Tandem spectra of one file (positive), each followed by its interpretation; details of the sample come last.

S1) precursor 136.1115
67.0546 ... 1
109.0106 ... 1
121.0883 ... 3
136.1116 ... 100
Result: Composition C9H14N+; not identified further. (p = 1.00). It comes off at 778 s. Collision energy 30.
Annotated peaks: 136.1116 precursor; 121.0883 C8H11N+•; 67.0546 C5H7+ (loss of C4H7N)

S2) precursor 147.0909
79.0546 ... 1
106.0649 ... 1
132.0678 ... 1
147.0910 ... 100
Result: Composition C9H11N2+; not identified further. (p = 1.00). It comes off at 777 s. Collision energy 30.
Annotated peaks: 147.0910 precursor; 132.0678 C8H8N2+•; 106.0649 C7H8N+ (loss of C2H3N); 79.0546 C6H7+ (loss of C3H4N2)

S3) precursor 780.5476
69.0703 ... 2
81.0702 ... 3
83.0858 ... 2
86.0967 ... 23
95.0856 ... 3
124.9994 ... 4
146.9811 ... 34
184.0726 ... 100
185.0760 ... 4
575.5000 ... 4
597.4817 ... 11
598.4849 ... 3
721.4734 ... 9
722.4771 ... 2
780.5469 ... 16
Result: Composition C42H80NNaO8P+; not identified further. Another ion of the same compound would help confirm this. (p = 0.98). It comes off at 780 s. Collision energy 30.
Annotated peaks: 780.5469 precursor; 575.5000 C35H68NaO4+; 146.9811 C2H5NaO4P+; 86.0967 C5H12N+

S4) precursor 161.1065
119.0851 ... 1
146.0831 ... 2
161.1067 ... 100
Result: Composition C10H13N2+; not identified further. (p = 0.97). It comes off at 780 s. Collision energy 30.
Annotated peaks: 161.1067 precursor; 146.0831 C9H10N2+•; 119.0851 C9H11+ (loss of CH2N2)

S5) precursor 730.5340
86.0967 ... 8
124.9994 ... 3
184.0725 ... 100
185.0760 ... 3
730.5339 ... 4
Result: phosphatidylcholine; PC 32:2; C40H76NO8P; [M+H]+. It comes off at 779 s. Collision energy 30.
Annotated peaks: 730.5339 precursor; 184.0725 C5H15NO4P+; 86.0967 C5H12N+

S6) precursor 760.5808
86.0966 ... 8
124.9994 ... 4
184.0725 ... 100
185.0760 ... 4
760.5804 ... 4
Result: Fragments are those of a phosphatidylcholine. Mass fits PC 34:1, C42H82NO8P, as [M+H]+. Only the total of carbons and double bonds is known. It comes off at 776 s. Collision energy 30.
Annotated peaks: 760.5804 precursor; 184.0725 C5H15NO4P+; 86.0966 C5H12N+

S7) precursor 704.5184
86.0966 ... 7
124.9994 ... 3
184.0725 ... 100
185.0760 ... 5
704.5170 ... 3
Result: Level 3: PC 30:1 | C38H74NO8P | [M+H]+. Sum composition; the individual chains are not resolved. It comes off at 776 s. Collision energy 30.
Annotated peaks: 704.5170 precursor; 184.0725 C5H15NO4P+; 86.0966 C5H12N+

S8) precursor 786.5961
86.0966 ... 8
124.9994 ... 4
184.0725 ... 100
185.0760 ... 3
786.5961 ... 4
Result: Fragments are those of a phosphatidylcholine. Mass fits PC 36:2, C44H84NO8P, as [M+H]+. Only the total of carbons and double bonds is known. It comes off at 780 s. Collision energy 30.
Annotated peaks: 786.5961 precursor; 184.0725 C5H15NO4P+; 86.0966 C5H12N+

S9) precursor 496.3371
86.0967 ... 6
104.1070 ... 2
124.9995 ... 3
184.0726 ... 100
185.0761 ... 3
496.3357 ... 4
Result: LPC 16:0, C24H50NO7P, [M+H]+; lysophosphatidylcholine by its class-specific fragments. Branching and the place of the chain on the backbone are not determined. It comes off at 779 s. Collision energy 30.
Annotated peaks: 496.3357 precursor; 184.0726 C5H15NO4P+; 86.0967 C5H12N+

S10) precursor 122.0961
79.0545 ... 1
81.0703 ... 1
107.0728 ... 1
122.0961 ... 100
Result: Composition C8H12N+; not identified further. (p = 1.00). It comes off at 778 s. Collision energy 30.
Annotated peaks: 122.0961 precursor; 107.0728 C7H9N+•; 81.0703 C6H9+ (loss of C2H3N); 79.0545 C6H7+ (loss of C2H5N)

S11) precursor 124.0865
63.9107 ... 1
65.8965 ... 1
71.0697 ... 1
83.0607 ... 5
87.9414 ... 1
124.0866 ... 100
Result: Composition C6H10N3+; not identified further. (p = 0.95). It comes off at 775 s. Collision energy 30.
Annotated peaks: 124.0866 precursor; 83.0607 C4H7N2+ (loss of C2H3N)

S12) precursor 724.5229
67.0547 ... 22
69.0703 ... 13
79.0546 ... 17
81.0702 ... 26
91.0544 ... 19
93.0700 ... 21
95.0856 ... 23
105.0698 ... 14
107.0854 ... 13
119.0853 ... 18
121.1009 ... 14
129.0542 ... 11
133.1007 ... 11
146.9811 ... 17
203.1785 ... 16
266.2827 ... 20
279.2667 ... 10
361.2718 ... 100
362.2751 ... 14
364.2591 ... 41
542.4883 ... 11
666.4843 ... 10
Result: Composition C41H75NO7P+; not identified further. (p = 1.00). It comes off at 775 s. Collision energy 30.
Annotated peaks: 666.4843 C38H69NO6P+ (loss of C3H6O); 364.2591 C22H36O4+•; 361.2718 C23H37O3+; 203.1785 C15H23+; 133.1007 C10H13+; 129.0542 C6H9O3+; 121.1009 C9H13+; 119.0853 C9H11+; 107.0854 C8H11+; 105.0698 C8H9+; 95.0856 C7H11+; 93.0700 C7H9+; 91.0544 C7H7+; 81.0702 C6H9+; 79.0546 C6H7+; 69.0703 C5H9+; 67.0547 C5H7+

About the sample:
Species: Homo sapiens
Strain: RKO
Time: 72 h pyruvate deprivation
Method: positive mode, HSS T3 reversed phase
Material: colorectal cancer cells
Treatment: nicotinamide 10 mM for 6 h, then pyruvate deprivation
Genotype: SIRT3 knockdown (shSIRT3)
Data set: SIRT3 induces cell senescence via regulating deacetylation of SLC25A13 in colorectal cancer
